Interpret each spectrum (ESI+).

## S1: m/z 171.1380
strong (>30%): 171.1379 [C10H19O2+ precursor] 83.0857 [C6H11+ (loss of C4H8O2)]
medium (5-30%): 125.1325 [C9H17+ (loss of CH2O2)] 153.1274 [C10H17O+ (loss of H2O)] 95.0855 [C7H11+ (loss of C3H8O2)] 135.1168 [C10H15+ (loss of 2 H2O)] 101.0597 [C5H9O2+ (loss of C5H10)] 109.1012 [C8H13+ (loss of C2H6O2)] 107.0856 [C8H11+ (loss of C2H8O2)] 111.0804 [C7H11O+ (loss of C3H8O)]
weak (<5%): 93.0699 [C7H9+ (loss of C3H10O2)] 97.0648 [C6H9O+ (loss of C4H10O)] 97.1012 [C7H13+ (loss of C3H6O2)] 111.1168 [C8H15+ (loss of C2H4O2)]
ID: Likely formula C10H18O2 ([M+H]+, ion C10H19O2+). Class: Lactones. Estimated probability 0.98. RT 8.7 min.

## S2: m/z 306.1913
strong (>30%): 117.0546 [C5H9O3+] 169.1223 [C10H17O2+] 165.0910 [C10H13O2+] 229.1434 [C12H21O4+ (loss of C2H7NO2)]
medium (5-30%): 109.1012 [C8H13+] 137.0961 [C9H13O+] 197.1171 [C11H17O3+] 257.1384 [C13H21O5+ (loss of CH7NO)] 119.0855 [C9H11+] 81.0701 [C6H9+] 179.1067 [C11H15O2+] 95.0856 [C7H11+]
weak (<5%): 147.0805 [C10H11O+]
ID: Composition C14H28NO6+; not identified further. Estimated probability 0.99. RT 8.7 min.

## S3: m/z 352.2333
strong (>30%): 173.0809 [C8H13O4+] 129.0546 [C6H9O3+] 101.0598 [C5H9O2+]
medium (5-30%): 99.0441 [C5H7O2+] 189.1485 [C10H21O3+] 101.0961 [C6H13O+] 89.0598 [C4H9O2+]
ID: Likely formula C16H30O7 ([M+NH4]+, ion C16H34NO7+). Estimated probability 0.98. RT 8.7 min.
Possible structures for C16H30O7 [M+NH4]+ (probability): 18% CCCCOCCOCCOCCOC(=O)CCCC(=O)OC (in silico) | 82% something else

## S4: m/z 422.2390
strong (>30%): 387.2016 [C19H31O8+ (loss of H2O + NH3)] 245.1384 [C12H21O5+] 111.0441 [C6H7O2+] 189.1121 [C9H17O4+] 83.0857 [C6H11+]
medium (5-30%): 111.0805 [C7H11O+] 217.1071 [C10H17O5+] 213.1120 [C11H17O4+] 157.0860 [C8H13O3+] 143.0703 [C7H11O3+] 115.0754 [C6H11O2+] 139.0753 [C8H11O2+] 185.0809 [C9H13O4+] 129.0546 [C6H9O3+] 175.0966 [C8H15O4+] 161.0811 [C7H13O4+] 83.0493 [C5H7O+] 97.0648 [C6H9O+] 143.1066 [C8H15O2+]
weak (<5%): 95.0855 93.0699 101.0597
ID: Likely formula C19H32O9 ([M+NH4]+, ion C19H36NO9+). Estimated probability 1.00. RT 8.7 min.

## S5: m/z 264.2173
strong (>30%): 115.0755 [C6H11O2+] 115.1118 [C7H15O+]
medium (5-30%): 247.1906 [C13H27O4+ (loss of NH3)] 97.0649 [C6H9O+] 173.1537 [C10H21O2+ (loss of C3H9NO2)] 75.0444 [C3H7O2+] 117.0911 [C6H13O2+] 133.0860 [C6H13O3+]
weak (<5%): 97.1013 [C7H13+]
ID: Likely formula C13H26O4 ([M+NH4]+, ion C13H30NO4+). Estimated probability 0.98. RT 8.6 min.

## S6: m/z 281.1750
strong (>30%): 263.1642 [C16H23O3+ (loss of H2O)] 223.1329 [C13H19O3+ (loss of C3H6O)] 207.1016 [C12H15O3+ (loss of C4H10O)] 221.1535 [C14H21O2+ (loss of C2H4O2)] 205.1223 [C13H17O2+ (loss of C3H8O2)] 163.1118 [C11H15O+]
medium (5-30%): 281.1750 [C16H25O4+ precursor] 191.1066 [C12H15O2+ (loss of C4H10O2)] 93.0714 113.0612 99.0455 177.1274 [C12H17O+] 151.1118 [C10H15O+] 109.1027 165.1274 [C11H17O+] 107.0870 203.1431 [C14H19O+ (loss of C2H6O3)] 169.1223 [C10H17O2+] 139.0389 [C7H7O3+] 249.1120 153.0911 [C9H13O2+] 245.1537 [C16H21O2+ (loss of 2 H2O)] 203.1067 [C13H15O2+ (loss of C3H10O2)] 147.1168 [C11H15+] 181.0859 [C10H13O3+] 165.0909 [C10H13O2+] 111.0820 221.1189
ID: Likely formula C16H24O4 ([M+H]+, ion C16H25O4+). Estimated probability 0.75. RT 8.6 min.

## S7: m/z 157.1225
strong (>30%): 121.1011 [C9H13+ (loss of 2 H2O)] 139.1116 [C9H15O+ (loss of H2O)] 97.1012 [C7H13+ (loss of C2H4O2)] 81.0700 [C6H9+ (loss of C3H8O2)] 93.0699 [C7H9+ (loss of C2H8O2)] 95.0855 [C7H11+ (loss of C2H6O2)] 97.0648 [C6H9O+ (loss of C3H8O)] 79.0544 [C6H7+ (loss of C3H10O2)]
medium (5-30%): 111.1167 [C8H15+ (loss of CH2O2)] 83.0493 [C5H7O+ (loss of C4H10O)] 101.0597 [C5H9O2+ (loss of C4H8)]
weak (<5%): 85.0649 [C5H9O+ (loss of C4H8O)] 157.1218 [C9H17O2+ precursor] 83.0855 [C6H11+ (loss of C3H6O2)] 91.0544 115.1117
ID: Likely formula C9H16O2 ([M+H]+, ion C9H17O2+). Estimated probability 0.94. RT 8.7 min.
Possible structures for C9H16O2 [M+H]+ (probability): 18% 3-Methyl-4-octanolide, CCCCC1OC(=O)CC1C | 6% 4,4-dimethyl-5-propan-2-yloxolan-2-one, CC(C)C1OC(=O)CC1(C)C | 5% 4-butyl-4-methyloxolan-2-one, CCCCC1(C)COC(=O)C1 | 71% something else

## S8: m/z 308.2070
strong (>30%): 129.0546 [C6H9O3+] 173.0809 101.0597 [C5H9O2+] 145.1223 [C8H17O2+]
medium (5-30%): 89.0597 [C4H9O2+] 99.0440 [C5H7O2+] 117.0546 [C5H9O3+]
ID: Likely formula C14H26O6 ([M+NH4]+, ion C14H30NO6+). Estimated probability 0.99. RT 8.8 min.
Possible structures for C14H26O6 [M+NH4]+ (probability): 14% CCCCOCCOCCOC(=O)CCCC(=O)OC (in silico) | 5% 6-[2-(2-butoxyethoxy)ethoxy]-6-oxohexanoic acid, CCCCOCCOCCOC(=O)CCCCC(=O)O | 81% something else

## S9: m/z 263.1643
strong (>30%): 263.1637 [C16H23O3+ precursor] 163.1117 [C11H15O+] 99.0440 [C5H7O2+]
medium (5-30%): 221.1537 [C14H21O2+ (loss of C2H2O)] 191.1064 [C12H15O2+ (loss of C4H8O)] 245.1537 [C16H21O2+ (loss of H2O)] 203.1432 [C14H19O+ (loss of C2H4O2)] 203.1066 [C13H15O2+ (loss of C3H8O)] 107.0855 [C8H11+] 145.1012 [C11H13+] 207.1018 [C12H15O3+ (loss of C4H8)] 165.1273 [C11H17O+ (loss of C5H6O2)] 205.1227 [C13H17O2+ (loss of C3H6O)] 189.0909 [C12H13O2+ (loss of C4H10O)] 153.0909 [C9H13O2+] 147.1167 [C11H15+] 109.1012 [C8H13+] 93.0699 [C7H9+] 161.0961 [C11H13O+] 119.0856 [C9H11+] 149.0961 [C10H13O+] 91.0542 [C7H7+] 95.0854 [C7H11+] 151.1115 [C10H15O+] 245.1167 231.1016 121.1010 [C9H13+] 133.1013 [C10H13+]
ID: Composition C16H23O3+; not identified further. Estimated probability 1.00. RT 8.6 min.

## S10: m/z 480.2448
strong (>30%): 155.0704 [C8H11O3+] 87.0442 [C4H7O2+]
medium (5-30%): 173.0811 [C8H13O4+] 99.0443 [C5H7O2+] 101.0598 [C5H9O2+] 259.1177 [C12H19O6+] 119.0705 [C5H11O3+] 205.1067 [C9H17O5+] 291.1446 [C13H23O7+] 445.2248 93.0701 [C7H9+] 427.2121 107.0857 [C8H11+] 413.1984 95.0493 [C6H7O+] 187.0964 [C9H15O4+] 91.0544 [C7H7+] 367.1905 81.0701 [C6H9+] 95.0853 [C7H11+] 119.0857 [C9H11+] 173.0963 [C12H13O+] 135.0805 [C9H11O+] 145.1008 [C11H13+] 431.2093 385.2040 111.0806 [C7H11O+] 149.0961 [C10H13O+]
ID: Likely formula C21H34O11 ([M+NH4]+, ion C21H38NO11+). Estimated probability 0.94. RT 8.6 min.

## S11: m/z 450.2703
strong (>30%): 215.1279 [C11H19O4+] 111.0441 [C6H7O2+] 161.0809 [C7H13O4+] 143.0704 [C7H11O3+] 129.0547 [C6H9O3+] 201.1121 [C10H17O4+]
medium (5-30%): 101.0598 [C5H9O2+] 183.1018 [C10H15O3+] 147.0652 [C6H11O4+] 115.0755 [C6H11O2+] 361.1858 [C17H29O8+ (loss of C4H11NO)] 83.0493 [C5H7O+] 233.1385 [C11H21O5+]
weak (<5%): 97.0649 [C6H9O+] 329.1593 95.0855 91.0543 157.1014
ID: Likely formula C21H36O9 ([M+NH4]+, ion C21H40NO9+). Estimated probability 0.98. RT 8.8 min.

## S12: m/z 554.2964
strong (>30%): 299.1279 [C18H19O4+] 89.0598 [C4H9O2+]
medium (5-30%): 135.0804 [C9H11O+] 133.0860 [C6H13O3+] 177.1123 [C8H17O4+]
weak (<5%): 537.2701 [C28H41O10+ (loss of NH3)] 343.1549
ID: Level 4: C28H40O10 | [M+NH4]+. RT 8.7 min.

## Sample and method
Source given for the study: environmental samples
Acquired on: Q Exactive
Preparation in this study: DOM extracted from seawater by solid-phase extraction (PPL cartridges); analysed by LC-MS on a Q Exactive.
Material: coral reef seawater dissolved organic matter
Setting: coral reef
Method: Q Exactive LC-MS
Extract: solid-phase extraction (PPL)
Title: DOM - Curacao Coral Reef
